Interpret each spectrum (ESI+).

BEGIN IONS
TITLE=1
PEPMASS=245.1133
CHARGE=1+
60.0812 15 C3H10N+ loss of C7H7NO5
70.0655 65 C4H8N+ loss of C6H9NO5
72.0811 18 C4H10N+ loss of C6H7NO5
84.0445 43 C4H6NO+ loss of C6H11NO4
84.0809 9 C5H10N+ loss of C5H7NO5
86.0965 20 C5H12N+ loss of C5H5NO5
100.0758 11 C5H10NO+ loss of C5H7NO4
112.0871 10
116.0708 100 C5H10NO2+ loss of C5H7NO3
118.0864 8 C5H12NO2+ loss of C5H5NO3
128.0709 11 C6H10NO2+ loss of C4H7NO3
158.0813 9 C7H12NO3+ loss of C3H5NO2
181.0974 13 C9H13N2O2+ loss of CH2O2 + H2O
209.0924 14 C10H13N2O3+ loss of 2 H2O
227.1028 73 C10H15N2O4+ loss of H2O
228.1062 9
228.1233 10
245.1135 12 precursor
END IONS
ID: The ion is C10H17N2O5+. Likely class: Carboxylic acids and derivatives. Confidence 1.00. Observed at 19 s.

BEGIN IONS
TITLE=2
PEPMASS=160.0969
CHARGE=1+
60.0812 6
70.0655 4 C4H8N+ loss of C3H6O3
86.0602 9 C4H8NO+ loss of C3H6O2
96.0808 2 C6H10N+ loss of CH2O2 + H2O
98.0602 66 C5H8NO+ loss of C2H6O2
99.0635 3
100.0758 13 C5H10NO+ loss of C2H4O2
101.0598 10
112.0758 2 C6H10NO+ loss of CH4O2
124.0760 10 C7H10NO+ loss of 2 H2O
142.0865 100 C7H12NO2+ loss of H2O
143.0898 8
160.0969 34 precursor
END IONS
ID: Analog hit: N-methyldeoxynojirimycin | CN1CC(O)C(O)C(O)C1CO | [M+H]+ | delta -18.0106 | -H2O. 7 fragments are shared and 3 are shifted. That gives C7H14NO3+. The formula is firmer than the structure. Observed at 23 s.

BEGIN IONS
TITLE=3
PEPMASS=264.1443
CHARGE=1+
86.0966 39 C5H12N+ loss of C6H10O6
88.0394 6
122.0715 31
128.1073 11 C7H14NO+ loss of C4H8O5
131.0580 15
132.1022 17 C6H14NO2+ loss of C5H8O4
144.0481 8
164.1072 5 C10H14NO+ loss of CH8O5
174.1128 5
182.1180 17 C10H16NO2+ loss of CH6O4
200.1286 100 C10H18NO3+ loss of CH2O2 + H2O
201.1321 11
218.1389 40 C10H20NO4+ loss of CH2O2
228.1232 52 C11H18NO4+ loss of 2 H2O
229.1267 7
246.1338 89 C11H20NO5+ loss of H2O
247.1373 12
264.1445 13 precursor
END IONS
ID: Level 3: related to the [M+H]+ ion of a known compound, CC(C)(C)C(N)C(=O)OCC(=O)C(O)C(O)C(O)CO, with -CH2O (-30.0106 Da). (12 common, 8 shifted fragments) So [M+H]+ of C11H21NO6. The scaffold is a hypothesis. Observed at 23 s.

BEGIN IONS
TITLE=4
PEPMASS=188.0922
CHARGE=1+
70.0655 7 C4H8N+ loss of C4H6O4
72.0811 9 C4H10N+ loss of C4H4O4
84.0446 62 C4H6NO+ loss of C4H8O3
84.0809 7 C5H10N+ loss of C3H4O4
86.0966 28 C5H12N+ loss of C3H2O4
96.0808 9 C6H10N+ loss of C2H4O4
100.0758 10 C5H10NO+ loss of C3H4O3
124.0760 14 C7H10NO+ loss of CH2O2 + H2O
126.0916 7 C7H12NO+ loss of CH2O3
128.0709 10 C6H10NO2+ loss of C2H4O2
130.0502 4 C5H8NO3+ loss of C3H6O
130.0866 6 C6H12NO2+ loss of C2H2O2
142.0866 21 C7H12NO2+ loss of CH2O2
142.1229 7
144.1022 10 C7H14NO2+ loss of CO2
170.0814 100 C8H12NO3+ loss of H2O
171.0847 10
188.0921 12 precursor
END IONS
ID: The ion is C8H14NO4+. Confidence 0.98. Observed at 24 s.

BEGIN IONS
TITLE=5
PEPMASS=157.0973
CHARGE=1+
70.0655 17 C4H8N+ loss of C3H5NO2
84.0809 2
97.0649 2
98.0602 5 C5H8NO+ loss of C2H5NO
99.0554 4
100.0758 8 C5H10NO+ loss of C2H3NO
106.9921 2
110.0715 5
112.0759 3
113.0711 2
115.0868 100 C5H11N2O+ loss of C2H2O
116.0708 4
116.0901 5
125.0028 3
139.0870 6 C7H11N2O+ loss of H2O
140.0709 2
157.0973 10 precursor
END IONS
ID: Likely formula C7H12N2O2 ([M+H]+, ion C7H13N2O2+). Confidence 0.81. Observed at 25 s.
Chance of each structure for C7H12N2O2 [M+H]+: CC(=O)NC1CCCNC1=O 0.33 | none of these 0.67

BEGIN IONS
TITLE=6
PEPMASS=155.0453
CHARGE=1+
95.0493 7
95.0604 4
95.0856 6
97.0650 11
109.0650 5
110.0602 6
110.0715 43
111.0807 4
112.0759 9
113.9638 6
119.0242 4
137.0350 46 C6H5N2O2+ loss of H2O
137.0713 6
138.0190 100 C6H4NO3+ loss of NH3
138.0553 4
139.0224 7
139.0757 4
155.0453 5 precursor
END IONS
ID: Likely formula C6H6N2O3 ([M+H]+, ion C6H7N2O3+). Confidence 0.92. Observed at 32 s.

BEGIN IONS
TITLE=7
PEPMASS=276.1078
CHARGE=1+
70.0655 2
81.0337 2
84.0446 4
96.0445 4
98.0602 6 C5H8NO+ loss of C6H10O6
109.0286 3
116.0709 3
126.0553 16 C6H8NO2+ loss of C5H10O5
126.0916 7 C7H12NO+ loss of C4H6O6
138.0554 100 C7H8NO2+ loss of C4H10O5
139.0586 8
144.0659 19 C6H10NO3+ loss of C5H8O4
168.0658 14 C8H10NO3+ loss of C3H8O4
186.0765 12 C8H12NO4+ loss of C3H6O3
231.1341 2
276.1078 3 precursor
END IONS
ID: The ion is C11H18NO7+. Confidence 1.00. Observed at 32 s.

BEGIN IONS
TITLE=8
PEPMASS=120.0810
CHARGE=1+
91.0543 2 C7H7+ loss of CH3N
93.0700 7 C7H9+ loss of HCN
95.0492 1
103.0544 20 C8H7+ loss of NH3
104.0577 2
118.0652 1
120.0811 100 precursor
END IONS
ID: The ion is C8H10N+. Confidence 1.00. Observed at 33 s.

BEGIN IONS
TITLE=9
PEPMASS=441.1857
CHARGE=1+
70.0656 15 C4H8N+
81.0337 15 C5H5O+
86.0968 6 C5H12N+
111.0442 6 C6H7O2+
120.0811 88 C8H10N+
121.0845 12
125.0729 4
126.0554 13 C6H8NO2+
138.0554 100 C7H8NO2+
139.0587 5
144.0659 18 C6H10NO3+
166.0865 91 C9H12NO2+
168.0657 31 C8H10NO3+
184.0735 5
186.0765 35 C8H12NO4+
247.1610 5
276.1078 45 C11H18NO7+ loss of C9H11NO2
277.1118 5
END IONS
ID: Likely formula C20H28N2O9 ([M+H]+, ion C20H29N2O9+). Confidence 0.97. Observed at 34 s.

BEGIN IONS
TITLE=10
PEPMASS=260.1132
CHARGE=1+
67.0546 5 C5H7+ loss of C6H11NO6
84.0445 18 C4H6NO+ loss of C7H12O5
85.0649 42 C5H9O+ loss of C6H9NO5
86.0965 15 C5H12N+ loss of C6H6O6
96.0445 3
102.0551 3
129.0661 6
130.0502 63 C5H8NO3+ loss of C6H10O3
131.0535 3
132.1022 11 C6H14NO2+ loss of C5H4O4
143.1181 2
168.1021 10 C9H14NO2+ loss of C2H4O4
197.1290 26
214.1078 100 C10H16NO4+ loss of CH2O2
215.1111 11
242.1501 5
243.1341 14
260.1131 12 precursor
END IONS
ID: Likely formula C11H17NO6 ([M+H]+, ion C11H18NO6+). Confidence 0.95. Observed at 38 s.

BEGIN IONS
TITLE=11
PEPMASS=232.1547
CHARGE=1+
60.0813 10 C3H10N+ loss of C8H12O4
70.0655 4
71.0496 5 C4H7O+ loss of C7H15NO3
74.0603 5 C3H8NO+ loss of C8H14O3
85.0286 100 C4H5O2+ loss of C7H17NO2
86.0966 21 C5H12N+ loss of C6H10O4
95.0493 3
99.0440 3
102.0552 3
113.0598 5 C6H9O2+ loss of C5H13NO2
120.0659 3
125.0236 12 C6H5O3+ loss of C5H17NO
137.0603 3
144.1023 3
173.0813 14 C8H13O4+ loss of C3H9N
181.0863 5
199.0970 5
232.1546 31 precursor
END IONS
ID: acylcarnitine; CAR 4:0; C11H21NO4; [M+H]+. Branching and the place of the chain on the backbone are not determined. Observed at 47 s.

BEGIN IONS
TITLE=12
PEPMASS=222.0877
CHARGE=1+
58.0657 24 C3H8N+ loss of C7H4N2O3
91.0544 7 C7H7+ loss of C3H5N3O3
93.0700 4 C7H9+ loss of C3H3N3O3
119.0495 23 C8H7O+ loss of C2H5N3O2
134.0605 100 C8H8NO+ loss of C2H4N2O2
135.0444 5 C8H7O2+ loss of C2H5N3O
135.0637 8
137.1079 2
141.0914 3
155.9750 2
163.0396 6 C9H7O3+ loss of CH5N3
165.0552 4
176.1073 3
178.1230 21
200.9729 4
204.0772 48 C10H10N3O2+ loss of H2O
205.0801 5
222.0876 100 precursor
END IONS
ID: Likely formula C10H11N3O3 ([M+H]+, ion C10H12N3O3+). Confidence 0.82. Observed at 50 s.

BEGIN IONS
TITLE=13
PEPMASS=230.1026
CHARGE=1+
72.0811 19 C4H10N+ loss of C6H6O5
84.0445 2
86.0965 16 C5H12N+ loss of C5H4O5
100.0758 10 C5H10NO+ loss of C5H6O4
116.0708 5 C5H10NO2+ loss of C5H6O3
138.0917 55 C8H12NO+ loss of C2H4O4
139.0950 5
166.0865 45 C9H12NO2+ loss of CH2O2 + H2O
167.0898 4
168.0657 3
184.0972 100 C9H14NO3+ loss of CH2O2
185.1006 11
212.0921 40 C10H14NO4+ loss of H2O
213.0955 4
END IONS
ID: The ion is C10H16NO5+. Likely class: Carboxylic acids and derivatives. Confidence 1.00. Observed at 55 s.

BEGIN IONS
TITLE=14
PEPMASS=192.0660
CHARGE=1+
87.0442 2 C4H7O2+ loss of C6H3NO
93.0700 2 C7H9+ loss of C3HNO3
107.9600 6
118.0653 4 C8H8N+ loss of C2H2O3
128.0194 5
130.0656 2 C9H8N+ loss of CH2O3
131.0687 3
133.0650 3 C9H9O+ loss of CHNO2
133.1015 5
137.0601 5 C8H9O2+ loss of C2HNO
146.0603 8 C9H8NO+ loss of CH2O2
147.0683 14 C9H9NO+•
148.0760 19 C9H10NO+ loss of CO2
148.1124 12
149.0791 2
174.0663 2
175.1233 8
192.0659 100 precursor
END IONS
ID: The ion is C10H10NO3+. Possibly formed in the source. Confidence 1.00. Observed at 65 s.

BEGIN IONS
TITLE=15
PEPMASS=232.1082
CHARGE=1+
55.0547 4 C4H7+ loss of C8H7N3O2
72.0811 100 C4H10N+ loss of C8H4N2O2
73.0844 5
74.0602 3
86.0966 6
95.0493 2
132.1022 7
146.0714 4
197.0810 3
208.9548 2
214.0979 28 C12H12N3O+ loss of H2O
215.1013 3
232.1080 43 precursor
END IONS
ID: Ion formula probably C12H14N3O2+. Confidence 0.84. Observed at 73 s.

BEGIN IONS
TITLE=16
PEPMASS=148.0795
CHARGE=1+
58.0656 5 C3H8N+ loss of C3H6OS
61.0111 11 C2H5S+ loss of C4H9NO
84.0446 4
87.0442 2
88.9527 3
89.0421 100 C4H9S+ loss of C2H5NO
90.0454 4
100.0758 34 C5H10NO+ loss of CH4S
105.0337 7
105.9632 3
122.0604 3
130.9668 4
END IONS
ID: Likely formula C6H13NOS ([M+H]+, ion C6H14NOS+). Confidence 0.97. Observed at 82 s.
Chance of each structure for C6H13NOS [M+H]+: N-(3-methylsulfanylpropyl)acetamide, CSCCCNC(C)=O 0.17 | none of these 0.83

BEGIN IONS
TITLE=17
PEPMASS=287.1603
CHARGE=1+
67.0546 8 C5H7+
70.0655 24 C4H8N+
90.9768 26
95.0493 12 C6H7O+ loss of C7H16N2O4
111.1172 6 C8H15+ loss of C5H8N2O5
113.0599 47 C6H9O2+ loss of C7H14N2O3
115.0869 100 C5H11N2O+ loss of C8H12O4
116.0709 11 C5H10NO2+ loss of C8H13NO3
125.0602 8 C7H9O2+ loss of C6H14N2O3
128.0710 6 C6H10NO2+ loss of C7H13NO3
139.0870 8 C7H11N2O+ loss of C6H12O4
153.0553 6 C8H9O3+ loss of C5H14N2O2
157.0973 38 C7H13N2O2+ loss of C6H10O3
158.0813 21 C7H12NO3+ loss of C6H11NO2
175.1080 46 C7H15N2O3+ loss of C6H8O2
220.9349 6
269.1499 9 C13H21N2O4+ loss of H2O
287.1608 9 precursor
END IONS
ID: Likely formula C13H22N2O5 ([M+H]+, ion C13H23N2O5+). Confidence 0.95. Observed at 96 s.
Chance of each structure for C13H22N2O5 [M+H]+: CC(=O)NC(CCCNC(=O)C=C(C)CCO)C(=O)O (in silico) 0.16 | CC(=O)CCCC(=O)NCCCC(NC(C)=O)C(=O)O (in silico) 0.03 | none of these 0.81

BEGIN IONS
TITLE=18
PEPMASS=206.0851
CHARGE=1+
58.0657 10 C3H8N+ loss of C5H8O3S
69.0339 100 C4H5O+ loss of C4H11NO2S
84.9599 13
86.0602 77 C4H8NO+ loss of C4H8O2S
87.0442 8 C4H7O2+ loss of C4H9NOS
103.0215 8 C4H7OS+ loss of C4H9NO2
119.0163 8 C4H7O2S+ loss of C4H9NO
120.0480 66 C4H10NOS+ loss of C4H6O2
126.1281 9 C8H16N+ loss of SO3
143.9971 8
146.0637 11 C6H12NOS+ loss of C2H4O2
147.0478 28 C6H11O2S+ loss of C2H5NO
147.0805 7
149.0962 7
162.0551 10
188.0743 18 C8H14NO2S+ loss of H2O
190.1232 6
206.0816 11
END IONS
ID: Likely formula C8H15NO3S ([M+H]+, ion C8H16NO3S+). Confidence 0.95. Observed at 118 s.

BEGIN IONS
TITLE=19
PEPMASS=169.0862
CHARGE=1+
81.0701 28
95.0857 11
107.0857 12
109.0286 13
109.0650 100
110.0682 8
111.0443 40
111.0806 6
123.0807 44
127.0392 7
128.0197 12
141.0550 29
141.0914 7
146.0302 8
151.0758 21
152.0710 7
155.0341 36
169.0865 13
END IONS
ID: Not annotated. Observed at 121 s.

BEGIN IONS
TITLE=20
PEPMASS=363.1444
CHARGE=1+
80.9480 5
86.0965 7
91.8907 6
109.0369 5
133.0652 12 C9H9O+
137.0601 13 C8H9O2+
157.1082 4
165.0914 12 C10H13O2+ loss of C9H10O5
167.0705 100 C9H11O3+ loss of C10H12O4
168.0738 13
181.0500 18 C9H9O4+ loss of C10H14O3
183.1019 6 C10H15O3+ loss of C9H8O4
191.0708 6 C11H11O3+ loss of C8H12O4
233.1295 5
247.7743 5
276.8844 4
286.1708 5
313.1071 5 C18H17O5+ loss of CH6O2
END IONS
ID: Likely formula C19H22O7 ([M+H]+, ion C19H23O7+). Confidence 0.93. Observed at 121 s.

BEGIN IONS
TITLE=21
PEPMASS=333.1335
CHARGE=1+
70.0655 2
86.0966 2
91.8905 2
95.0492 4 C6H7O+
109.0648 2 C7H9O+
137.0601 97 C8H9O2+ loss of C10H12O4
138.0637 10
147.0442 2
149.0600 24
150.0634 4
151.0757 3 C9H11O2+ loss of C9H10O4
161.0597 3 C10H9O2+ loss of C8H12O4
167.0705 100 C9H11O3+ loss of C9H10O3
168.0739 12
281.1387 3
283.0974 2
END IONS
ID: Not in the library, but it fragments like Epiafzelechin Trimethyl Ether (COc1ccc(C2Oc3cc(OC)cc(OC)c3CC2O)cc1) offset by +15.9949 = +O. 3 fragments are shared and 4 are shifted. Formula C18H20O6, [M+H]+. The formula is firmer than the structure. Observed at 121 s.

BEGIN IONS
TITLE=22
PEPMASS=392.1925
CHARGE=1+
57.0704 12 C4H9+
70.0656 6
71.0859 9 C5H11+
72.0812 4
86.0966 16
114.0918 5
116.0708 8
118.0865 5
120.0810 6
149.0236 100 C8H5O3+
150.0270 16
163.0753 6 C10H11O2+
167.0341 11 C8H7O4+
195.1022 40 C11H15O3+ loss of C6H15NO6
196.1054 6
230.1299 3
231.1133 5
249.1351 5
END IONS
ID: Likely formula C17H26O9 ([M+NH4]+, ion C17H30NO9+). Confidence 0.94. Observed at 140 s.
Chance of each structure for C17H26O9 [M+NH4]+: CCC(O)c1cc(OC)c(OC2OC(CO)C(O)C(O)C2O)c(OC)c1 0.26 | none of these 0.74

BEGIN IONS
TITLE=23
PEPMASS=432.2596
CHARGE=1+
70.0655 6
86.0966 13
87.0442 7 C4H7O2+
89.0598 11 C4H9O2+
95.0856 25 C7H11+
113.0598 12 C6H9O2+
119.0860 11 C9H11+
123.0808 17 C8H11O+
135.1172 14 C10H15+
149.0963 31 C10H13O+
161.1327 16 C12H17+
163.1119 9 C11H15O+
179.1431 9 C12H19O+
189.1277 21 C13H17O+
191.1440 6 C13H19O+
207.1385 100 C13H19O2+
208.1418 16
209.1540 17 C13H21O2+
END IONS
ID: Likely formula C21H34O8 ([M+NH4]+, ion C21H38NO8+). Confidence 0.90. Observed at 143 s.

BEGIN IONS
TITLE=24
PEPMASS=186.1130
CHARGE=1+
81.0701 3 C6H9+ loss of C3H7NO3
86.0966 4
95.0856 3
100.0395 2
109.0650 6 C7H9O+ loss of C2H7NO2
123.0807 7 C8H11O+ loss of CH5NO2
140.1073 5
151.0756 3 C9H11O2+ loss of H2O + NH3
159.0443 2
168.1022 100 C9H14NO2+ loss of H2O
169.0862 2
169.1054 10
186.1129 12 precursor
END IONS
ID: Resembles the [M+H]+ spectrum of Metaraminol (CC(N)C(O)c1cccc(O)c1, m/z 168.1019); the precursor differs by +H2O. 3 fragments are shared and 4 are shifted. That gives C9H16NO3+. Most simply water added: a hydrated form, or a less dehydrated ion of the same compound, position undetermined. The formula is firmer than the structure. Observed at 145 s.

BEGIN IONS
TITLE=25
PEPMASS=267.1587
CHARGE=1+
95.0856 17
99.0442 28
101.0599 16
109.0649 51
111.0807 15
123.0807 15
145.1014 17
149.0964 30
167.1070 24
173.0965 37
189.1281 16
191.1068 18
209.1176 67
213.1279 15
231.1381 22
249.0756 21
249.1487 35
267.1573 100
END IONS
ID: Not annotated. Observed at 145 s.

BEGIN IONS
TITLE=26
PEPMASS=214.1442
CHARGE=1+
55.0548 16 C4H7+ loss of C7H13NO3
83.0857 33 C6H11+ loss of C5H9NO3
84.0891 2
126.0916 100 C7H12NO+ loss of C4H8O2
127.0950 7
196.1338 16 C11H18NO2+ loss of H2O
197.1371 2
214.1441 11 precursor
END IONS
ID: The ion is C11H20NO3+. Confidence 1.00. Observed at 161 s.

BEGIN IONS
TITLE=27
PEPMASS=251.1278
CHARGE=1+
59.0496 79 C3H7O+ loss of C11H12O3
85.0649 44 C5H9O+ loss of C9H10O3
93.0700 53 C7H9+ loss of C7H10O4
101.0598 34 C5H9O2+ loss of C9H10O2
109.0650 99 C7H9O+ loss of C7H10O3
121.0286 41 C7H5O2+ loss of C7H14O2
123.0807 56 C8H11O+ loss of C6H8O3
130.0866 34
133.1015 64 C10H13+ loss of C4H6O4
141.0914 36 C8H13O2+ loss of C6H6O2
150.1280 49
151.1119 38 C10H15O+ loss of C4H4O3
169.0862 43 C9H13O3+ loss of C5H6O
173.0963 31 C12H13O+ loss of C2H6O3
175.0755 40 C11H11O2+ loss of C3H8O2
175.1119 39 C12H15O+ loss of C2H4O3
233.1176 57 C14H17O3+ loss of H2O
251.1271 100 precursor
END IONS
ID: The ion is C14H19O4+. Confidence 0.98. Observed at 174 s.

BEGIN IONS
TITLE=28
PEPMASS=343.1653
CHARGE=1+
83.0493 18 C5H7O+
96.0445 66 C5H6NO+
99.0441 16 C5H7O2+
105.0336 21 C7H5O+
111.0806 23 C7H11O+
120.0811 27 C8H10N+
123.0807 21 C8H11O+
125.0964 18 C8H13O+
127.0757 54 C7H11O2+
141.0913 17 C8H13O2+
146.0602 24 C9H8NO+ loss of C10H15NO3
149.0961 17 C10H13O+ loss of C9H10N2O3
158.1177 28 C8H16NO2+ loss of C11H7NO2
163.0755 47 C10H11O2+ loss of C9H12N2O2
291.1591 19
309.1703 15
325.1528 16
343.1642 100 precursor
END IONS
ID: Likely formula C19H22N2O4 ([M+H]+, ion C19H23N2O4+). Confidence 0.82. Observed at 186 s.

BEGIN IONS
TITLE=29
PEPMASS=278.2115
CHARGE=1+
58.0656 100 C3H8N+
87.0442 12 C4H7O2+ loss of C13H21N
95.0854 12 C7H11+ loss of C10H17NO2
97.0650 15 C6H9O+ loss of C11H19NO
99.0442 14 C5H7O2+ loss of C12H21N
101.0599 30 C5H9O2+ loss of C12H19N
107.0857 11 C8H11+ loss of C9H17NO2
120.0811 17 C8H10N+ loss of C9H18O2
121.0649 20 C8H9O+ loss of C9H19NO
121.1014 14 C9H13+ loss of C8H15NO2
124.0761 20 C7H10NO+ loss of C10H18O
149.0235 24
149.0963 12 C10H13O+ loss of C7H15NO
183.1382 14 C11H19O2+ loss of C6H9N
192.1386 17 C12H18NO+ loss of C5H10O
227.1278 12
260.2008 28 C17H26NO+ loss of H2O
278.2111 39 precursor
END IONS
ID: Likely formula C17H27NO2 ([M+H]+, ion C17H28NO2+). Confidence 0.84. Observed at 187 s.
Chance of each structure for C17H27NO2 [M+H]+: C=C1CCCC2(C)CC3OC(=O)C(CN(C)C)C3CC12 0.18 | Venlafaxine, COc1ccc(C(CN(C)C)C2(O)CCCCC2)cc1 0.11 | CC1=CC2OC(=O)C(CN(C)C)C2CCC(C)=CCC1 0.05 | none of these 0.66

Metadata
Organism: Homo sapiens
MS platform: Q Exactive
Study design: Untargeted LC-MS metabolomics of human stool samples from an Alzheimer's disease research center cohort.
Sample: material: stool
Study: U19 Stanford ADRC Samples
Tags: metabolomics, stool samples
Accession: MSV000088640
